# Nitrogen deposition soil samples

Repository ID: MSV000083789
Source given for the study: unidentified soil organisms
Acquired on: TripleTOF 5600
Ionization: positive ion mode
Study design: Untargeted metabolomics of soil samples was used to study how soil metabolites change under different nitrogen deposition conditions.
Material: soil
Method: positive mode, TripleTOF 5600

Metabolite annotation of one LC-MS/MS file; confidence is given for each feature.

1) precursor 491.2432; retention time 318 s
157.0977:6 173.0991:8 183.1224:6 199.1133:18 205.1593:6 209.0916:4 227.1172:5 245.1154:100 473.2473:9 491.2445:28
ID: Likely formula C30H34O6 ([M+H]+, ion C30H35O6+). Likely class: Prenol lipids. Confidence 0.95.

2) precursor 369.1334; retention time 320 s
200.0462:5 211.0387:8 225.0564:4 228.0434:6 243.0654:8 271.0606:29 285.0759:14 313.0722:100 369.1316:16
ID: Likely formula C21H20O6 ([M+H]+, ion C21H21O6+). Confidence 0.98.
Ranked candidates for C21H20O6 [M+H]+: Glycycoumarin, COc1c(CC=C(C)C)c(O)cc2oc(=O)c(-c3ccc(O)cc3O)cc12 0.29 | Glicoricone, COc1c(CC=C(C)C)c(O)cc(O)c1-c1coc2cc(O)ccc2c1=O 0.08 | 7-O-Methylluteone, COc1cc2occ(-c3ccc(O)cc3O)c(=O)c2c(O)c1CC=C(C)C 0.06 | COc1cc(O)c(CC=C(C)C)c(O)c1-c1coc2cc(O)ccc2c1=O (in silico) 0.05 | COc1cc(-c2coc3c(CC=C(C)C)c(O)ccc3c2=O)c(O)cc1O (in silico) 0.04 | something else 0.48

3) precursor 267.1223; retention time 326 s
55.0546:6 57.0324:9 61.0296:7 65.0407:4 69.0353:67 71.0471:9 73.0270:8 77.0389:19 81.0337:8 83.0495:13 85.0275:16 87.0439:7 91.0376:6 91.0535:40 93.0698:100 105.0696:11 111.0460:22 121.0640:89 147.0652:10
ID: Ion formula C14H19O5+; adduct and structure open. Confidence 1.00.
Ranked candidates for C14H20O6 [M+H-H2O]+: Cc1ccc(C2OC(CO)C(O)C(C(O)CO)O2)cc1 0.06 | Cc1ccc(C2OCC(O)C(C(O)C(O)CO)O2)cc1 0.06 | something else 0.88

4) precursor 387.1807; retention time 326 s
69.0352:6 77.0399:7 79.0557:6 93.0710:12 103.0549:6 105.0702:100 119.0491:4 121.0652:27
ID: Likely formula C22H26O6 ([M+H]+, ion C22H27O6+). Confidence 0.90.
Ranked candidates for C22H26O6 [M+H]+: Cc1ccc(C2OC3COC(c4ccc(C)cc4)OC3C(C(O)CO)O2)cc1 0.51 | Cc1ccc(C2OCC(C3OC(c4ccc(C)cc4)OC3C(O)CO)O2)cc1 0.05 | Cc1ccc(C2OCC(C(O)C(O)C3COC(c4ccc(C)cc4)O3)O2)cc1 0.04 | something else 0.40

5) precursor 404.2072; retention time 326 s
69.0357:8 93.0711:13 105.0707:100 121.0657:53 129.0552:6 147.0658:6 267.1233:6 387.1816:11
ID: Ion formula C22H30NO6+; adduct and structure open. Confidence 1.00.

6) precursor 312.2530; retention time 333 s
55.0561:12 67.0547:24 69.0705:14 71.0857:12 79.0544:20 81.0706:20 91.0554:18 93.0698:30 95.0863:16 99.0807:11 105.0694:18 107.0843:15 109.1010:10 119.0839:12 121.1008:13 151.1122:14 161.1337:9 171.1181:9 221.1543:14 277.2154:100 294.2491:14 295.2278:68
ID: Ion formula C18H34NO3+; adduct and structure open. Confidence 1.00.

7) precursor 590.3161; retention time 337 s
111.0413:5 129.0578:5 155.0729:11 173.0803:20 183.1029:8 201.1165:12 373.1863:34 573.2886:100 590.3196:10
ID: Likely formula C28H44O12 ([M+NH4]+, ion C28H48NO12+). Confidence 0.94.
Ranked candidates for C28H44O12 [M+NH4]+: O=C1CCCCC(=O)OCCCCOC(=O)CCC(=O)OCCCCOC(=O)CCCCC(=O)OCCCCO1 (in silico) 0.11 | something else 0.89

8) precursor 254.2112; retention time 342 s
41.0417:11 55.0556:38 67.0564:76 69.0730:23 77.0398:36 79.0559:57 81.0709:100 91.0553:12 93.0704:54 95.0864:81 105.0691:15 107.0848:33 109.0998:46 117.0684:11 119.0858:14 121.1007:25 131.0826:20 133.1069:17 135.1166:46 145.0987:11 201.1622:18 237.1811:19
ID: Ion formula C15H28NO2+; adduct and structure open. Confidence 0.99.

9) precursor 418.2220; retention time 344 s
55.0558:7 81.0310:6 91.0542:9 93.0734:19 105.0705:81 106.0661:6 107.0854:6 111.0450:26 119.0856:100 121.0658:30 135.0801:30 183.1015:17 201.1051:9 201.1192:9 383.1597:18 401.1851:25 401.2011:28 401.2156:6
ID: Ion formula C23H32NO6+; adduct and structure open. Confidence 0.96.
Ranked candidates for C23H28O6 [M+NH4]+: Cc1ccc(C2OCC3OC(c4ccc(C)c(C)c4)OC(C(O)CO)C3O2)cc1 0.05 | CCc1ccc(C2OC3COC(c4ccc(C)cc4)OC3C(C(O)CO)O2)cc1 0.05 | something else 0.90

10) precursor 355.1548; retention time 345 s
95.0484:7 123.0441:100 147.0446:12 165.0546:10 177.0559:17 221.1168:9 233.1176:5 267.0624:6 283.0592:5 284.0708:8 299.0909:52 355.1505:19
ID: Likely formula C21H22O5 ([M+H]+, ion C21H23O5+). Confidence 0.91.
Ranked candidates for C21H22O5 [M+H]+: Dehydroglyasperin C, COc1c2c(cc(O)c1CC=C(C)C)OCC(c1ccc(O)cc1O)=C2 0.09 | Edudiol, COc1c(CC=C(C)C)c(O)cc2c1C1Oc3cc(O)ccc3C1CO2 0.08 | COc1c2c(cc3c1C1Oc4cc(O)ccc4C1CO3)OC(C)(C)CC2 (in silico) 0.04 | something else 0.79

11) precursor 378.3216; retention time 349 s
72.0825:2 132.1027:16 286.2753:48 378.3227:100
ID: Ion formula C20H44NO5+; adduct and structure open. Confidence 0.97.
Ranked candidates for C20H44NO5 [M]+: CCCCCCCCCCCC[N+](CCO)(CC(O)CO)CC(O)CO (in silico) 0.20 | something else 0.80

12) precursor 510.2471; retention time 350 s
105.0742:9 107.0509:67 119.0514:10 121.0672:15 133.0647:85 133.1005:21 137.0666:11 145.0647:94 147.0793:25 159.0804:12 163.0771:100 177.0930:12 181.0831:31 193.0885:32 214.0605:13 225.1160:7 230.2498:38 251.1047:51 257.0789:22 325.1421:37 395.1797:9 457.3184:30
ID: Ion formula C29H36NO7+; adduct and structure open. Confidence 0.98.

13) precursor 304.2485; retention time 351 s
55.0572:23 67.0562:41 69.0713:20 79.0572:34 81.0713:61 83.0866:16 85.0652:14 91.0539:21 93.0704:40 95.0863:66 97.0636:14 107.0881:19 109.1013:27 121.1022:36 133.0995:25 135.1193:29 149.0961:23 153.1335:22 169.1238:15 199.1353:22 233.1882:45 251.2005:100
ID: Likely formula C16H30O4 ([M+NH4]+, ion C16H34NO4+). Confidence 0.93.

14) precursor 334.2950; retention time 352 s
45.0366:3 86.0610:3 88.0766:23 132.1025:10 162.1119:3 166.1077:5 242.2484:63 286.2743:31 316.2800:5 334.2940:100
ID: Likely formula C18H39NO4 ([M+H]+, ion C18H40NO4+). Likely class: Organonitrogen compounds. Confidence 0.94.
Ranked candidates for C18H39NO4 [M+H]+: CCCCCCCCCCCC[N+]([O-])(CCO)CCOCCO (in silico) 0.12 | 3-[2,3-dihydroxypropyl(dodecyl)amino]propane-1,2-diol, CCCCCCCCCCCCN(CC(O)CO)CC(O)CO 0.11 | something else 0.77

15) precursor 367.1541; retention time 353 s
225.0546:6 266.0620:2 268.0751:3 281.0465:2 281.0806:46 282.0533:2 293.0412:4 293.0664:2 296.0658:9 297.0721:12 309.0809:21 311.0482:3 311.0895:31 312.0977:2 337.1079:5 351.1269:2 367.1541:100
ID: Likely formula C22H22O5 ([M+H]+, ion C22H23O5+). Confidence 0.94.

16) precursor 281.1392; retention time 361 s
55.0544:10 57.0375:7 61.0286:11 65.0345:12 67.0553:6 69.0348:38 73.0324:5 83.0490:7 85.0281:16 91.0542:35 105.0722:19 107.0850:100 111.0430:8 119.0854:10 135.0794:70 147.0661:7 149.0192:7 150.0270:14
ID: Ion formula C15H21O5+; adduct and structure open. Confidence 1.00.
Ranked candidates for C15H22O6 [M+H-H2O]+: Cc1ccc(C2OC(CO)C(O)C(C(O)CO)O2)cc1C 0.18 | Cc1ccc(C2OCC(O)C(C(O)C(O)CO)O2)cc1C 0.08 | something else 0.74

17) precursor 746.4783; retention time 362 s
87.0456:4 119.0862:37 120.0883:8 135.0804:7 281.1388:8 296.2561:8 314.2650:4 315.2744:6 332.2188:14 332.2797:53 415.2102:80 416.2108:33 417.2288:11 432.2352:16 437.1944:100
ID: No confident match or formula.

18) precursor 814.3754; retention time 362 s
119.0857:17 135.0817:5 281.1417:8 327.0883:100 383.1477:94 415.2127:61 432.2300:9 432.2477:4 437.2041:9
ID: Unassigned.

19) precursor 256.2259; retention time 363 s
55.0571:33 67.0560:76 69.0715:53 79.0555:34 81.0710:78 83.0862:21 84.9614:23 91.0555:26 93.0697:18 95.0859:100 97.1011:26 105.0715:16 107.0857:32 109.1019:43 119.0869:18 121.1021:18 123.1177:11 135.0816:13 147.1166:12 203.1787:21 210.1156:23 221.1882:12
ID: Ion formula C15H30NO2+; adduct and structure open. Confidence 1.00.

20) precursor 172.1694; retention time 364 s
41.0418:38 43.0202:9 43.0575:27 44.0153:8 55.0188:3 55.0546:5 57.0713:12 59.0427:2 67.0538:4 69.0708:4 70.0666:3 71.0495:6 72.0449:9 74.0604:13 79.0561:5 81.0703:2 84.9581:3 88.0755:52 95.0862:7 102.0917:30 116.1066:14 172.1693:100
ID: Likely formula C10H21NO ([M+H]+, ion C10H22NO+). Confidence 0.99.
Ranked candidates for C10H21NO [M+H]+: Decanamide, CCCCCCCCCC(N)=O 0.49 | something else 0.51

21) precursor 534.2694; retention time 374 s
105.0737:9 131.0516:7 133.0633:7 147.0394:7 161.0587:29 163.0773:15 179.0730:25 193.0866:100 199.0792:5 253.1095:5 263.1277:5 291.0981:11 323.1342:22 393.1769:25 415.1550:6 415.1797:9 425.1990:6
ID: Ion formula C28H40NO9+; adduct and structure open. Likely class: Phenols. Confidence 1.00.

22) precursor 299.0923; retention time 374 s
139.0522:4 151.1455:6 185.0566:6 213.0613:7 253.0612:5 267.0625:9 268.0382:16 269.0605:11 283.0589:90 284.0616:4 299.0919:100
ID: Likely formula C17H14O5 ([M+H]+, ion C17H15O5+). Likely class: Flavonoids. Confidence 0.94.

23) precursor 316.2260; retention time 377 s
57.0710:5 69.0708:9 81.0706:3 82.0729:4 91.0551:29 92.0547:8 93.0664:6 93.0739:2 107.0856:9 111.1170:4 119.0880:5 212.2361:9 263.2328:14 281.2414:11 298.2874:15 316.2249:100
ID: Ion formula C18H31NNaO2+; adduct and structure open. This ion alone may not settle the call. Confidence 0.96.

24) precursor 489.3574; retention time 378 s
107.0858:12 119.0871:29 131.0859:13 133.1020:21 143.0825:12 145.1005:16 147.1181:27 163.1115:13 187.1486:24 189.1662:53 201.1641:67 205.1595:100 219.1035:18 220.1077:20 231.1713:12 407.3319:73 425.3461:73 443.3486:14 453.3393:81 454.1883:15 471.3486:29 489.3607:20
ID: Likely formula C30H48O5 ([M+H]+, ion C30H49O5+). Confidence 0.97.

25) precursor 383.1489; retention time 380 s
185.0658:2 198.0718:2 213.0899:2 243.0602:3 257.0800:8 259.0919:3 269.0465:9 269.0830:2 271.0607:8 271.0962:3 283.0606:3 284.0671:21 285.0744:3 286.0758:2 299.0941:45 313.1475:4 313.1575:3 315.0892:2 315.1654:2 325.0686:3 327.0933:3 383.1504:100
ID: Likely formula C22H22O6 ([M+H]+, ion C22H23O6+). Confidence 0.94.
Ranked candidates for C22H22O6 [M+H]+: Glycyrin, COc1cc2oc(=O)c(-c3ccc(O)cc3O)cc2c(OC)c1CC=C(C)C 0.37 | COc1ccc(-c2cc3ccc(OC(=O)C(C)(C)C)cc3oc2=O)c(OC)c1 0.04 | COc1ccc(C=C2Oc3cc(OC(=O)C(C)(C)C)ccc3C2=O)c(OC)c1 0.03 | something else 0.56
